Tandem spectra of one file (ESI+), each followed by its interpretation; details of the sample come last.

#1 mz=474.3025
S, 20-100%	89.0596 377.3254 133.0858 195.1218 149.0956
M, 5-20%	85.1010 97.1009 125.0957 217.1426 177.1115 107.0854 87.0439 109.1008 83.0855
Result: The ion is C22H45NNaO8+. This ion alone may not settle the call. RT = 6.0 min.
Assigned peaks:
377.3254 C21H45O5+ (CNNaO3 lost)
217.1426 C11H21O4+
195.1218 C8H19O5+
177.1115 C8H17O4+
149.0956 C10H13O+
133.0858 C6H13O3+
125.0957 C8H13O+
109.1008 C8H13+
107.0854 C8H11+
97.1009 C7H13+
89.0596 C4H9O2+
87.0439 C4H7O2+
85.1010 C6H13+
83.0855 C6H11+

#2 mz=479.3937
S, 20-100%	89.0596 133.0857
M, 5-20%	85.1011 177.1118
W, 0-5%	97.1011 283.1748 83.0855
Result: The ion is C26H55O7+. Class: Organooxygen compounds. RT = 7.3 min.
Assigned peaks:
97.1011 C7H13+
85.1011 C6H13+

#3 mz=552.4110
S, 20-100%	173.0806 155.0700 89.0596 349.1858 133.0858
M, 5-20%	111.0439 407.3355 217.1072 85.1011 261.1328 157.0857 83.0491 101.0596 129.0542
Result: Ion C28H58NO9+, likely [M+NH4]+ of C28H54O9; structure open. Class: Fatty Acyls. RT = 6.9 min.
Assigned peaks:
407.3355 C22H47O6+
261.1328 C12H21O6+
217.1072 C10H17O5+
173.0806 C8H13O4+
157.0857 C8H13O3+
155.0700 C8H11O3+
133.0858 C6H13O3+
129.0542 C6H9O3+
111.0439 C6H7O2+
101.0596 C5H9O2+
89.0596 C4H9O2+
85.1011 C6H13+
83.0491 C5H7O+
Possible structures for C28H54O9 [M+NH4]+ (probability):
0.49 CCCCCCCCCCCCOCCOCCOCCOCCOCCOC(=O)CCCCC(=O)O
0.51 something else

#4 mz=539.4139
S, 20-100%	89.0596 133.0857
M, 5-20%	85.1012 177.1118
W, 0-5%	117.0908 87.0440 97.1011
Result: The ion is C28H59O9+. Class: Organooxygen compounds. RT = 6.5 min.
Assigned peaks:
177.1118 C8H17O4+
133.0857 C6H13O3+
117.0908 C6H13O2+
89.0596 C4H9O2+
87.0440 C4H7O2+
85.1012 C6H13+

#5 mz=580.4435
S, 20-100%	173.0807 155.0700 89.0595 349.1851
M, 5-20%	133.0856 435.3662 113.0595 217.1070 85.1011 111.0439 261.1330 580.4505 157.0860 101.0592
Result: Ion C30H62NO9+, likely [M+NH4]+ of C30H58O9; structure open. Class: Fatty Acyls. RT = 7.5 min.
Assigned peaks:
435.3662 C24H51O6+
261.1330 C12H21O6+
217.1070 C10H17O5+
173.0807 C8H13O4+
157.0860 C8H13O3+
155.0700 C8H11O3+
133.0856 C6H13O3+
113.0595 C6H9O2+
111.0439 C6H7O2+
101.0592 C5H9O2+
89.0595 C4H9O2+
85.1011 C6H13+
Possible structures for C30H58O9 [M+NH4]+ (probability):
0.20 CCCCCCCCCCCCCCOCCOCCOCCOCCOCCOC(=O)CCCCC(=O)O (in silico)
0.80 something else

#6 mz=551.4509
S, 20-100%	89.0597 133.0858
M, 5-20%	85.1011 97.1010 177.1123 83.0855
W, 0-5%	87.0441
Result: The ion is C30H63O8+. Class: Organooxygen compounds. RT = 7.9 min.
Assigned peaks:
97.1010 C7H13+
87.0441 C4H7O2+
85.1011 C6H13+
83.0855 C6H11+

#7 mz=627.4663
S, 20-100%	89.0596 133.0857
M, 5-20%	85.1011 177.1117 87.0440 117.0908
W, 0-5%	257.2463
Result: The ion is C32H67O11+. Class: Organooxygen compounds. RT = 6.5 min.
Assigned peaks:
177.1117 C8H17O4+
133.0857 C6H13O3+
117.0908 C6H13O2+
89.0596 C4H9O2+
87.0440 C4H7O2+
85.1011 C6H13+

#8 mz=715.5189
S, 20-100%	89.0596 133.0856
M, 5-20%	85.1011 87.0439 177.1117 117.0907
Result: The ion is C36H75O13+. RT = 6.5 min.
Assigned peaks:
177.1117 C8H17O4+
133.0856 C6H13O3+
117.0907 C6H13O2+
89.0596 C4H9O2+
87.0439 C4H7O2+
85.1011 C6H13+

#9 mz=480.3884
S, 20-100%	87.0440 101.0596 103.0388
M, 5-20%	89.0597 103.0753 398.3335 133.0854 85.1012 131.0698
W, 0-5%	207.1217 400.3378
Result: Ion C25H54NO7+, likely [M+NH4]+ of C25H50O7; structure open. RT = 7.5 min.
Assigned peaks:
207.1217 C9H19O5+
131.0698 C6H11O3+
103.0753 C5H11O2+
103.0388 C4H7O3+
101.0596 C5H9O2+
87.0440 C4H7O2+
85.1012 C6H13+
Possible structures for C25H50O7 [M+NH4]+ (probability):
0.08 CCCCCCCCCCCCCCCOCCOCCOCCOCCOCC(=O)O
0.03 CCCCCCCCCCCCCCCOC(=O)COCCOCCOCCOCCO (in silico)
0.03 CCCCCCCCCCCCCOCCOCCOCCOCCOCCC(=O)OC
0.03 CCCCCCCCCCCCCOCCOCCOCCOCCOCCOC(C)=O
0.83 something else

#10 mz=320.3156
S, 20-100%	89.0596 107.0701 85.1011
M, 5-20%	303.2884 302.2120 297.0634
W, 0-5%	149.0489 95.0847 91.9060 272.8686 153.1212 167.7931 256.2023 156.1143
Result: Ion C18H42NO3+, likely [M+NH4]+ of C18H38O3; structure open. RT = 6.2 min.
Assigned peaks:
303.2884 C18H39O3+ (NH3 lost)
107.0701 C4H11O3+
95.0847 C7H11+
85.1011 C6H13+
Possible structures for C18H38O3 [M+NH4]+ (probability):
0.25 2-(2-tetradecoxyethoxy)ethanol, CCCCCCCCCCCCCCOCCOCCO
0.04 CC(C)CCCCCCCCCCCOCCOCCO (in silico)
0.71 something else

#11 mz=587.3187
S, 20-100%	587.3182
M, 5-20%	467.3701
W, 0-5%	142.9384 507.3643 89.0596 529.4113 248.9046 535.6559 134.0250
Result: Not annotated. RT = 7.8 min

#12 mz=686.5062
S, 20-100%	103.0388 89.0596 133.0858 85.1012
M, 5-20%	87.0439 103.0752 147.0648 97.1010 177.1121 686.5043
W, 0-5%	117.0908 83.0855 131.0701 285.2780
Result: Ion C34H72NO12+, likely [M+NH4]+ of C34H68O12; structure open. Class: Carboxylic acids and derivatives. RT = 7.1 min.
Assigned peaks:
686.5043 C34H72NO12+ (precursor)
177.1121 C8H17O4+
147.0648 C6H11O4+
133.0858 C6H13O3+
131.0701 C6H11O3+
117.0908 C6H13O2+
103.0752 C5H11O2+
103.0388 C4H7O3+
97.1010 C7H13+
89.0596 C4H9O2+
87.0439 C4H7O2+
85.1012 C6H13+
83.0855 C6H11+
Possible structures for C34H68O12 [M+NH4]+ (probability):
0.11 CCCCCCCCCCCCCCOCCOCCOCCOCCOCCOCCOCCOCCOCCOCC(=O)O
0.07 CCCCCCCCCCOCCOCCOCCOCCOCCOCCOCCOCCOCCOCC(=O)OC(C)(C)C
0.05 CCCCCCCCCCCCCCOC(=O)COCCOCCOCCOCCOCCOCCOCCOCCOCCO (in silico)
0.77 something else

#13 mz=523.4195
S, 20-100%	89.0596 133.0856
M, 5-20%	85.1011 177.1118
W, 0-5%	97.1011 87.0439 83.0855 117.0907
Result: The ion is C28H59O8+. Class: Organooxygen compounds. RT = 7.2 min.
Assigned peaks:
97.1011 C7H13+
87.0439 C4H7O2+
85.1011 C6H13+

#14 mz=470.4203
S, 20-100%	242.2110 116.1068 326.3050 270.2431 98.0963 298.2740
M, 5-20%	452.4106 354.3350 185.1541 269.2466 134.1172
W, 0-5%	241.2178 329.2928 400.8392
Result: Ion C28H56NO4+, likely [M+H]+ of C28H55NO4; structure open. Class: Fatty Acyls. RT = 8.4 min.
Assigned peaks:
452.4106 C28H54NO3+ (H2O lost)
354.3350 C22H44NO2+
326.3050 C20H40NO2+
298.2740 C18H36NO2+
270.2431 C16H32NO2+
269.2466 C17H33O2+
242.2110 C14H28NO2+
185.1541 C11H21O2+
134.1172 C6H16NO2+
116.1068 C6H14NO+
98.0963 C6H12N+

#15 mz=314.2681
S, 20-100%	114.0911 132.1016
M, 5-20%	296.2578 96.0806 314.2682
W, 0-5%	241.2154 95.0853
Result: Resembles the [M+H]+ spectrum of Lauric isopropanolamide (CCCCCCCCCCCC(=O)NCC(C)O, m/z 258.2428); the precursor differs by +C3H4O. That gives C18H35NO3 ([M+H]+). The link is tentative. RT = 6.0 min.
Assigned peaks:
314.2682 C18H36NO3+ (precursor)
296.2578 C18H34NO2+ (H2O lost)
241.2154 C15H29O2+ (C3H7NO lost)
132.1016 C6H14NO2+
114.0911 C6H12NO+
95.0853 C7H11+

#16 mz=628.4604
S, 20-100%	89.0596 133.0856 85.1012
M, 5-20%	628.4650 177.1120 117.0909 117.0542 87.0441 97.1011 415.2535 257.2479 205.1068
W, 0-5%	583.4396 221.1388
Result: Ion C31H66NO11+, likely [M+NH4]+ of C31H62O11; structure open. Class: Carboxylic acids and derivatives. RT = 7.0 min.
Assigned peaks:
628.4650 C31H66NO11+ (precursor)
583.4396 C30H63O10+ (CH3NO lost)
415.2535 C18H39O10+
257.2479 C16H33O2+
221.1388 C10H21O5+
205.1068 C9H17O5+
177.1120 C8H17O4+
133.0856 C6H13O3+
117.0909 C6H13O2+
117.0542 C5H9O3+
97.1011 C7H13+
89.0596 C4H9O2+
87.0441 C4H7O2+
85.1012 C6H13+
Possible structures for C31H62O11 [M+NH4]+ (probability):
0.08 CCCCCCCCCCCCOCCOCCOCCOCCOCCOCCOCCOCCOCCC(=O)O
0.04 CCCCCCCCCCCCOCCOCCOCCOCCOCCOCCOCCOCCOCCOC=O (in silico)
0.88 something else

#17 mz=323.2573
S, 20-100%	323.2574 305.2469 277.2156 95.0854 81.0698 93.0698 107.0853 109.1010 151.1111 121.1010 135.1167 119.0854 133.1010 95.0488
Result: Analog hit: FA 18:3;O | [M+H]+ | delta +28.0313 | +C2H4. So [M+H]+ of C20H34O3. Reads as C2H4 more (chain two carbons longer, or two methyls). The link is tentative. RT = 6.1 min.
Assigned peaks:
323.2574 C20H35O3+ (precursor)
305.2469 C20H33O2+ (H2O lost)
277.2156 C18H29O2+ (C2H6O lost)
151.1111 C10H15O+
135.1167 C10H15+
133.1010 C10H13+
121.1010 C9H13+
119.0854 C9H11+
109.1010 C8H13+
107.0853 C8H11+
95.0854 C7H11+
95.0488 C6H7O+
93.0698 C7H9+
81.0698 C6H9+

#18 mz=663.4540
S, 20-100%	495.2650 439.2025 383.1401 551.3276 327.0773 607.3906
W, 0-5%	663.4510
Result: No confident match or formula. RT = 8.7 min

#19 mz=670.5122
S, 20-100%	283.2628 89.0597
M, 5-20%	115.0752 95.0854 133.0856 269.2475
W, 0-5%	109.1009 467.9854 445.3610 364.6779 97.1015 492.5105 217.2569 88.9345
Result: Ion C34H72NO11+, likely [M+NH4]+ of C34H68O11; structure open. Class: Fatty Acyls. RT = 7.5 min.
Assigned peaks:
283.2628 C18H35O2+
269.2475 C17H33O2+
133.0856 C6H13O3+
115.0752 C6H11O2+
109.1009 C8H13+
97.1015 C7H13+
95.0854 C7H11+
89.0597 C4H9O2+
Possible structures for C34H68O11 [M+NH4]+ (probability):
0.51 CCCCCCCCCCCCCCCC(=O)OCCOCCOCCOCCOCCOCCOCCOCCOCCO
0.49 something else

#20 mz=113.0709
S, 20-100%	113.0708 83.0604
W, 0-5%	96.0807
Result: The ion is C5H9N2O+. RT = 9.7 min.
Assigned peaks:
113.0708 C5H9N2O+ (precursor)
83.0604 C4H7N2+ (CH2O lost)
Possible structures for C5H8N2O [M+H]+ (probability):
0.24 2H-pyrimidin-1-ylmethanol, OCN1C=CC=NC1
0.03 N#CCCN1COC1 (in silico)
0.73 something else

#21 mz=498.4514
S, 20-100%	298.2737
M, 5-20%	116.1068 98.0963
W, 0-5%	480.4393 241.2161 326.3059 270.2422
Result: The ion is C30H60NO4+. Class: Fatty Acyls. RT = 8.7 min.
Assigned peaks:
298.2737 C18H36NO2+
116.1068 C6H14NO+
98.0963 C6H12N+

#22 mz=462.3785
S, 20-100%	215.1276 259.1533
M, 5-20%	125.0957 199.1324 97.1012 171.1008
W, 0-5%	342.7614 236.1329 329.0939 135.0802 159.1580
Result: The ion is C25H52NO6+. This ion alone may not settle the call. RT = 7.5 min.
Assigned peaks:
215.1276 C11H19O4+
199.1324 C11H19O3+
171.1008 C9H15O3+
135.0802 C9H11O+
125.0957 C8H13O+
97.1012 C7H13+

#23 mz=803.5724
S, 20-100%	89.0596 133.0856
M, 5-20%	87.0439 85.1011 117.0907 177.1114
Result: The ion is C40H83O15+. Class: Organooxygen compounds. RT = 6.5 min.
Assigned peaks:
177.1114 C8H17O4+
133.0856 C6H13O3+
117.0907 C6H13O2+
89.0596 C4H9O2+
87.0439 C4H7O2+
85.1011 C6H13+

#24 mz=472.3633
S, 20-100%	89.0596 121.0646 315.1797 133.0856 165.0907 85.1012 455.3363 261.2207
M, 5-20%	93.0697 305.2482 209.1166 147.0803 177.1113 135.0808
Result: Ion C26H50NO6+, likely [M+NH4]+ of C26H46O6; structure open. Class: Benzene and substituted derivatives. RT = 6.7 min.
Assigned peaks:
455.3363 C26H47O6+ (NH3 lost)
315.1797 C16H27O6+
209.1166 C12H17O3+
165.0907 C10H13O2+
147.0803 C10H11O+
135.0808 C9H11O+
121.0646 C8H9O+
93.0697 C7H9+
85.1012 C6H13+
Possible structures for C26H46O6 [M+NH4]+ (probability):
0.07 CCCCCCCC(C)(C)c1ccc(OCCOCCOCCOCCOCCO)cc1 (in silico)
0.06 CCCCCCCCCCc1ccc(OCCOCCOCCOCCOCCO)cc1 (in silico)
0.87 something else

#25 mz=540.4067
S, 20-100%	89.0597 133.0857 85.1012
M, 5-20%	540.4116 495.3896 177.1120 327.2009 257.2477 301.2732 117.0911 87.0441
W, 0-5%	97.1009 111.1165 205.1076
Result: Ion C27H58NO9+, likely [M+NH4]+ of C27H54O9; structure open. Class: Carboxylic acids and derivatives. RT = 7.1 min.
Assigned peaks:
540.4116 C27H58NO9+ (precursor)
495.3896 C26H55O8+ (CH3NO lost)
327.2009 C14H31O8+
301.2732 C18H37O3+
257.2477 C16H33O2+
205.1076 C9H17O5+
177.1120 C8H17O4+
133.0857 C6H13O3+
117.0911 C6H13O2+
111.1165 C8H15+
97.1009 C7H13+
89.0597 C4H9O2+
87.0441 C4H7O2+
85.1012 C6H13+

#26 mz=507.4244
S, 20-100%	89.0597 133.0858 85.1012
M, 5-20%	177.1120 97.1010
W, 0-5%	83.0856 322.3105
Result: Ion C28H59O7+, likely [M+H]+ of C28H58O7; structure open. Class: Organooxygen compounds. RT = 7.9 min.
Assigned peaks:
97.1010 C7H13+
85.1012 C6H13+
Possible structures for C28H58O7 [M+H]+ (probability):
0.44 CCCCCCCCCCCCCCCCOCCOCCOCCOCCOCCOCCO
0.56 something else

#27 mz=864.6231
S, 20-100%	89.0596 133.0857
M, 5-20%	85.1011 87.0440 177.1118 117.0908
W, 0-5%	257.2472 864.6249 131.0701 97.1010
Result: Ion C42H90NO16+, likely [M+NH4]+ of C42H86O16; structure open. Class: Organooxygen compounds. RT = 6.4 min.
Assigned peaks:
864.6249 C42H90NO16+ (precursor)
257.2472 C16H33O2+
177.1118 C8H17O4+
133.0857 C6H13O3+
117.0908 C6H13O2+
89.0596 C4H9O2+
87.0440 C4H7O2+
85.1011 C6H13+
Possible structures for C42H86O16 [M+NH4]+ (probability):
0.30 CCCCCCCCCCCCOCCOCCOCCOCCOCCOCCOCCOCCOCCOCCOCCOCCOCCOCCOCCO
0.70 something else

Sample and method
Source given for the study: Homo sapiens
Instrument: Q Exactive
Preparation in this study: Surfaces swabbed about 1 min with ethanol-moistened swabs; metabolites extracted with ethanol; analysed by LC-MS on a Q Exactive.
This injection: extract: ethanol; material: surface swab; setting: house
Study: Homechem LCMS data
